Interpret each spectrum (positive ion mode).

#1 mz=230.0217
++++, 50-100% | 212.0111 [C9H7ClNO3+]	170.0004 [C7H5ClNO2+]	144.0211 [C6H7ClNO+]
+++, 20-50% | 230.0218 [C9H9ClNO4+ (precursor)]	212.0556	188.0741	186.0776	130.0653
++, 5-20% | 213.0142	211.1156	194.0006 [C9H5ClNO2+]	190.0631	189.1025	142.0055 [C6H5ClNO+]
+, 0-5% | 193.1224	188.0108	187.0819	171.0038	169.1050	166.0055	133.1012	123.1170	109.1011	99.0440	87.0078	86.0965	81.0700	71.0492	69.0700	67.0545
Assignment: Likely formula C9H8ClNO4 ([M+H]+, ion C9H9ClNO4+). Retention 3.0 min.
Ranked candidates for C9H8ClNO4 [M+H]+: 0.22 3-(5-chloro-2-hydroxyanilino)-3-oxopropanoic acid, O=C(O)CC(=O)Nc1cc(Cl)ccc1O; 0.78 something else

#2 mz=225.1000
++++, 50-100% | 184.0968 [C10H13N2Na+•]
++, 5-20% | 225.0993 [C12H14N2NaO+ (precursor)]	185.1004	167.0703	163.0727	139.0754	125.0598
+, 0-5% | 183.1019	182.1178	166.0860	164.1069
Assignment: The ion is C12H14N2NaO+. Class: Indoles and derivatives. This ion alone may not settle the call. Retention 3.5 min.

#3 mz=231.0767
++++, 50-100% | 231.0761 [C12H11N2O3+ (precursor)]	185.0712 [C11H9N2O+]
+++, 20-50% | 214.0864	159.0918 [C10H11N2+]
++, 5-20% | 213.0665 [C12H9N2O2+]	203.0688	196.0970	188.0707 [C11H10NO2+]	186.0744	130.0653 [C9H8N+]	72.0809
+, 0-5% | 213.1275	212.0715	197.1006	195.1377	190.0874	186.0918	185.1327	175.0754	172.0756	170.1184	155.0362	151.0728	146.0603	144.0808	143.0853	140.0341	135.1169	132.0814	128.0345	112.0759	95.0856	86.0964	69.0701	57.0702
Assignment: The ion is C12H11N2O3+. Retention 3.5 min.

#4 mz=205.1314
++++, 50-100% | 205.1315 [C10H18N2NaO+ (precursor)]	178.1203 [C9H17NNaO+]
++, 5-20% | 145.0844
+, 0-5% | 196.1312	188.0343	179.1239	159.1169	145.1014	144.0805
Assignment: The ion is C10H18N2NaO+. Retention 3.5 min.

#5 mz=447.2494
++++, 50-100% | 430.2226 [C24H32NO6+]	412.2113 [C24H30NO5+]	340.1906 [C21H26NO3+]	298.1799 [C19H24NO2+]	159.1168 [C12H15+]
+++, 20-50% | 394.2006 [C24H28NO4+]	386.1964 [C22H28NO5+]	368.1855 [C22H26NO4+]	287.1643 [C18H23O3+]	259.1694 [C17H23O2+]	241.1588 [C17H21O+]	237.1602 [C13H21N2O2+]	208.0970 [C11H14NO3+]	196.0968 [C10H14NO3+]	190.0863 [C11H12NO2+]	188.0557 [C7H10NO5+]	177.1275 [C12H17O+]	164.0707 [C9H10NO2+]	162.0552 [C9H8NO2+]	144.0656 [C6H10NO3+]	120.0808 [C8H10N+]	100.0394 [C4H6NO2+]	83.0492 [C5H7O+]
++, 5-20% | 428.2072	329.1746 [C20H25O4+]	312.1961 [C20H26NO2+]	243.1746 [C17H23O+]	209.1649 [C12H21N2O+]	178.0863 [C10H12NO2+]	170.0447 [C7H8NO4+]	152.0703 [C8H10NO2+]	123.0806 [C8H11O+]	121.0648 [C8H9O+]	102.0549 [C4H8NO2+]	95.0855 [C7H11+]	84.0445 [C4H6NO+]
Assignment: Likely formula C24H31NO6 ([M+NH4]+, ion C24H35N2O6+). Retention 3.7 min.

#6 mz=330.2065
++++, 50-100% | 330.2056 [C20H28NO3+ (precursor)]	295.1696 [C20H23O2+]	287.2002 [C19H27O2+]	267.1745 [C19H23O+]	186.1127 [C9H16NO3+]	172.0969 [C8H14NO3+]	163.0728	135.0442 [C8H7O2+]
+++, 20-50% | 313.1801 [C20H25O3+]	312.1977	311.1996	311.1106	285.1843 [C19H25O2+]	277.1591 [C20H21O+]	271.1701 [C18H23O2+]	269.1898 [C19H25O+]	251.1795 [C19H23+]	249.1644 [C19H21+]	211.1483 [C16H19+]	209.1327 [C16H17+]	195.1168 [C15H15+]	189.0907 [C12H13O2+]	188.0553	177.0888	159.1168 [C12H15+]	157.1011 [C12H13+]	145.1013 [C11H13+]	133.1012 [C10H13+]	131.0854 [C10H11+]	119.0856 [C9H11+]	109.1012 [C8H13+]	109.0648 [C7H9O+]	107.0856 [C8H11+]	105.0699 [C8H9+]	95.0856 [C7H11+]	81.0700 [C6H9+]
Assignment: The ion is C20H28NO3+. Retention 3.7 min.

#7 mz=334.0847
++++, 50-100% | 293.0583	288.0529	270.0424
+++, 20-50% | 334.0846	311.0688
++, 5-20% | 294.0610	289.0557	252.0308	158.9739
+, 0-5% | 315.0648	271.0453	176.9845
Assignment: No annotation. Retention 3.9 min.

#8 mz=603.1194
++++, 50-100% | 603.1187 [C19H21F2N10O9S+ (precursor)]	567.0972 [C19H17F2N10O7S+]
+++, 20-50% | 511.0349 [C17H11F2N7O8S+•]	207.0989	177.0884 [C7H9N6+]
++, 5-20% | 585.1085 [C19H19F2N10O8S+]	568.1001	542.0905	513.0877	512.0397	510.0268 [C17H10F2N7O8S+]	406.0140	317.0804	301.1619	291.0655	283.1512	275.0704	239.1257	215.1275	195.0992	163.0728 [C6H7N6+]
+, 0-5% | 586.1114	486.0273 [C15H10F2N7O8S+]	472.0239 [C13H8F2N9O7S+]	455.0205	407.0213	406.1054	405.1599	390.0190	389.0108	315.1772	269.1357	225.1091	223.1449	195.1489 [C11H19N2O+]	165.0887
Assignment: Formula only (level 4): C19H20F2N10O9S, [M+H]+. Retention 4.3 min.

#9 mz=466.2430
++++, 50-100% | 466.2461 [C24H36NO8+ (precursor)]	311.1644	283.1698 [C19H23O2+]	269.1539 [C18H21O2+]	120.0656 [C4H10NO3+]	102.0551 [C4H8NO2+]	74.0601 [C3H8NO+]
+++, 20-50% | 448.2320 [C24H34NO7+]	447.3084	430.2228 [C24H32NO6+]	429.2984	412.2118 [C24H30NO5+]	411.2880	402.2282 [C23H32NO5+]	392.0665	379.1527	344.1855 [C20H26NO4+]	329.1754 [C20H25O4+]	287.2002 [C19H27O2+]	285.1850 [C19H25O2+]	269.1897 [C19H25O+]	267.1743 [C19H23O+]	265.1590	241.1586 [C17H21O+]	225.1635 [C17H21+]	161.1326 [C12H17+]	113.0598 [C6H9O2+]	105.0700 [C8H9+]	85.0648 [C5H9O+]	56.0498 [C3H6N+]
++, 5-20% | 384.2172 [C23H30NO4+]	255.1750 [C18H23O+]	163.1482 [C12H19+]	121.1011 [C9H13+]	107.0855 [C8H11+]	81.0699 [C6H9+]
Assignment: Likely formula C24H35NO8 ([M+H]+, ion C24H36NO8+). Retention 5.0 min.

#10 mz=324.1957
++++, 50-100% | 282.1850 [C19H24NO+]	162.0549 [C9H8NO2+]
+++, 20-50% | 296.2006 [C20H26NO+]
++, 5-20% | 324.1954 [C21H26NO2+ (precursor)]	283.1885	162.0910 [C10H12NO+]	161.1324 [C12H17+]	148.0756 [C9H10NO+]	136.0757 [C8H10NO+]	105.0699 [C8H9+]
+, 0-5% | 297.2039	278.1898	163.0583	120.0443 [C7H6NO+]	94.0651
Assignment: The ion is C21H26NO2+. Retention 5.2 min.

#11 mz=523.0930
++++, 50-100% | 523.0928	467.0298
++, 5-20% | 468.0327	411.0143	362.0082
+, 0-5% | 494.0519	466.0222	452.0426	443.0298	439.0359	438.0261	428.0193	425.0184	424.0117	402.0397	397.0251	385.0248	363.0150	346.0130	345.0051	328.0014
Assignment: Precursor ion composition C22H13F2N8O6+; no structure assigned. Retention 5.4 min.

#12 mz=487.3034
++++, 50-100% | 487.3023 [C27H44NaO6+ (precursor)]
++, 5-20% | 469.2912 [C27H42NaO5+]
+, 0-5% | 470.2955	468.2787	447.1395	446.2973	446.1342	445.2946 [C27H41O5+]	427.2827 [C25H40NaO4+]	425.3047	409.2740 [C27H37O3+]	390.0714	377.1604	334.0082	222.0850	221.0786 [C10H14NaO4+]	119.0856 [C9H11+]	97.0648 [C6H9O+]	95.0855 [C7H11+]	69.0699 [C5H9+]
Assignment: Likely formula C27H44O6 ([M+Na]+, ion C27H44NaO6+). Retention 6.0 min.
Ranked candidates for C27H44O6 [M+Na]+: 0.35 Ecdysone, CC(C(O)CCC(C)(C)O)C1CCC2(O)C3=CC(=O)C4CC(O)C(O)CC4(C)C3CCC12C; 0.05 Ponasterone A, CC(C)CCC(O)C(C)(O)C1CCC2(O)C3=CC(=O)C4CC(O)C(O)CC4(C)C3CCC12C; 0.60 something else

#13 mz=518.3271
++++, 50-100% | 518.3262 [C33H44NO4+ (precursor)]	500.3161 [C33H42NO3+]	468.2899 [C32H38NO2+]
+++, 20-50% | 266.1177 [C17H16NO2+]	109.1013 [C8H13+]
++, 5-20% | 501.3197	469.2929	363.2687 [C26H35O+]	359.1875	297.1335	296.1276 [C18H18NO3+]	251.1279 [C14H19O4+]	241.0711	201.1640 [C15H21+]	195.0655 [C10H11O4+]	167.0702 [C9H11O3+]	161.0963 [C11H13O+]	150.0543 [C8H8NO2+]	145.1012 [C11H13+]	119.0856 [C9H11+]	81.0700 [C6H9+]	67.0544 [C5H7+]
+, 0-5% | 391.2138	298.1433 [C18H20NO3+]	264.1028	248.1078 [C17H14NO+]	184.0738	177.0910	169.0498	159.1167 [C12H15+]	149.0596 [C9H9O2+]	147.1168 [C11H15+]	132.0446 [C8H6NO+]	107.0857 [C8H11+]	95.0855 [C7H11+]	69.0700 [C5H9+]
Assignment: Best ion formula, uncertain: C33H44NO4+. Retention 8.5 min.

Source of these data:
Organism or sample type: Alternaria
Instrument: Q Exactive
Extract: ethyl acetate
Time: 3 weeks
Material: fungal culture extract
Method: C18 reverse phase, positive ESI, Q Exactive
Dataset: Chemical and Genetic Fungal Diversity
